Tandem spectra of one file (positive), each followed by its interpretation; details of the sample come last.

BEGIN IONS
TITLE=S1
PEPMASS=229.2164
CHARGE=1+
81.0698 4 C6H9+
83.0867 5
85.1005 6 C6H13+
89.0602 23
93.0708 4 C7H9+
97.1012 7 C7H13+
98.0638 3
103.0735 10
117.0903 6 C6H13O2+
123.1169 3 C9H15+
131.1082 4
159.1376 5 C9H19O2+ (C5H10 lost)
173.1543 4 C10H21O2+ (C4H8 lost)
229.2172 100 C14H29O2+ (precursor)
END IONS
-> Ion formula C14H29O2+; adduct and structure open. tR 9.6 min.
Structure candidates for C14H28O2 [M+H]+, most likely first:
Ethyl dodecanoate, CCCCCCCCCCCC(=O)OCC 10%
Methyl tridecanoate, CCCCCCCCCCCCC(=O)OC 5%
something else 85%

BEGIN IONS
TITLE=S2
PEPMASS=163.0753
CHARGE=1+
77.0387 6 C6H5+ (C4H6O2 lost)
84.9554 8
98.9615 5
105.0079 6
105.0330 50 C7H5O+ (C3H6O lost)
105.0710 6
105.1013 2
106.0332 15
121.0139 6
163.0766 100 C10H11O2+ (precursor)
END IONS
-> Ion formula C10H11O2+; adduct and structure open. Possibly formed in the source. tR 8.2 min.

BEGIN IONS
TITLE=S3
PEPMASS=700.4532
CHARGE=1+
86.0958 5 C5H12N+
124.9999 7
184.0734 100
517.3851 10 C30H54NaO5+
700.4530 12 C35H68NNaO9P+ (precursor)
END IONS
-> Ion formula C35H68NNaO9P+; adduct and structure open. Likely class: Glycerophospholipids. Another ion of the same compound would help confirm this. tR 10.2 min.

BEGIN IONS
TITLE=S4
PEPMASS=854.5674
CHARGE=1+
86.0968 10 C5H12N+
124.9993 6
146.9812 26 C2H5NaO4P+
184.0741 100
185.0771 4
649.5231 9
671.5027 21
672.4963 9
673.5146 6
795.4874 6
796.4943 6
834.5864 4
852.5413 6
854.5681 60 C48H82NNaO8P+ (precursor)
END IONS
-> Ion formula C48H82NNaO8P+; adduct and structure open. Likely class: Glycerophospholipids. tR 10.8 min.

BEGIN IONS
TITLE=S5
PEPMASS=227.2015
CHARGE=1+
81.0709 37
83.0851 33 C6H11+
95.0856 46 C7H11+
97.0665 22
109.1004 22 C8H13+
111.1172 41 C8H15+
121.1009 32 C9H13+
123.1172 22 C9H15+
135.1166 47
139.9861 18
153.1180 18
191.1804 100 C14H23+ (2 H2O lost)
192.1815 29
209.1898 35 C14H25O+ (H2O lost)
END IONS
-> Ion formula C14H27O2+; adduct and structure open. tR 8.8 min.

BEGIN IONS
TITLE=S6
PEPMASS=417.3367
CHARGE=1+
97.0643 30 C6H9O+
107.0865 7 C8H11+
119.0863 5 C9H11+
121.1012 7 C9H13+
163.1120 6 C11H15O+
164.1147 6
173.0964 5 C12H13O+
177.1279 17 C12H17O+
209.1311 7
381.3155 12 C27H41O+ (2 H2O lost)
382.3226 12 C27H42O+•
399.3245 17 C27H43O2+ (H2O lost)
400.3360 7
417.3382 100 C27H45O3+ (precursor)
END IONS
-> Ion formula C27H45O3+; adduct and structure open. tR 8.2 min.
Structure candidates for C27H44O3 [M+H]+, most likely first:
Tacalcitol, C=C1C(=CC=C2CCCC3(C)C2CCC3C(C)CCC(O)C(C)C)CC(O)CC1O 25%
Secalciferol, C=C1CCC(O)CC1=CC=C1CCCC2(C)C1CCC2C(C)CCC(O)C(C)(C)O 17%
7alpha,26-dihydroxycholest-4-en-3-one, CC(CO)CCCC(C)C1CCC2C3C(O)CC4=CC(=O)CCC4(C)C3CCC12C 9%
7alpha,25-dihydroxy-4-cholesten-3-one, CC(CCCC(C)(C)O)C1CCC2C3C(O)CC4=CC(=O)CCC4(C)C3CCC12C 9%
7alpha,12alpha-dihydroxycholest-4-en-3-one, CC(C)CCCC(C)C1CCC2C3C(O)CC4=CC(=O)CCC4(C)C3CC(O)C12C 6%
something else 34%

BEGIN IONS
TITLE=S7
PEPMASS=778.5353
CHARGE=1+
86.0965 5 C5H12N+
124.9998 7 C2H6O4P+
146.9812 8
184.0734 100 C5H15NO4P+
185.0755 5
595.4677 4 C32H68O7P+
778.5341 20 C44H77NO8P+ (precursor)
END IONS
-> C44H77NO8P+; most likely C44H76NO8P as [M+H]+. No structure assigned. Likely class: Glycerophospholipids. tR 9.8 min.

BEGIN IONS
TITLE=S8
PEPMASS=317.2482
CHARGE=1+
91.0546 12 C7H7+
105.0704 14 C8H9+
117.0705 11 C9H9+
119.0869 17
131.0853 16 C10H11+
161.1339 10
173.1338 12
175.1499 13
183.1159 15
197.1330 10
243.2101 22 C18H27+ (C3H6O2 lost)
267.2117 28 C20H27+ (CH6O2 lost)
285.2215 15 C20H29O+ (CH4O lost)
317.2470 100 C21H33O2+ (precursor)
END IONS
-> Ion formula C21H33O2+; adduct and structure open. tR 9.5 min.

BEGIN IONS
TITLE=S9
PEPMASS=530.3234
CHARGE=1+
95.0853 11 C7H11+
104.1061 16 C5H14NO+
117.0708 10 C9H9+
171.0978 13
216.0643 14 C5H15NO6P+
315.2748 11
389.3051 88 C25H41O3+
390.3102 45
469.2711 10 C25H42O6P+ (C2H7NO lost)
473.2675 12 C24H42O7P+ (C3H7N lost)
512.3088 46
513.3338 11
528.3220 11
530.3258 100
END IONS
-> Ion formula C27H49NO7P+; adduct and structure open. Likely class: Glycerophospholipids. tR 8.2 min.

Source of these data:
Sample origin: Homo sapiens
Instrument: maXis 4G
Preparation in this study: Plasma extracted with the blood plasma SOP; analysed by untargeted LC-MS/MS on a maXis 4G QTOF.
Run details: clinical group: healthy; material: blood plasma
Study: Nobel twin study blood plasma
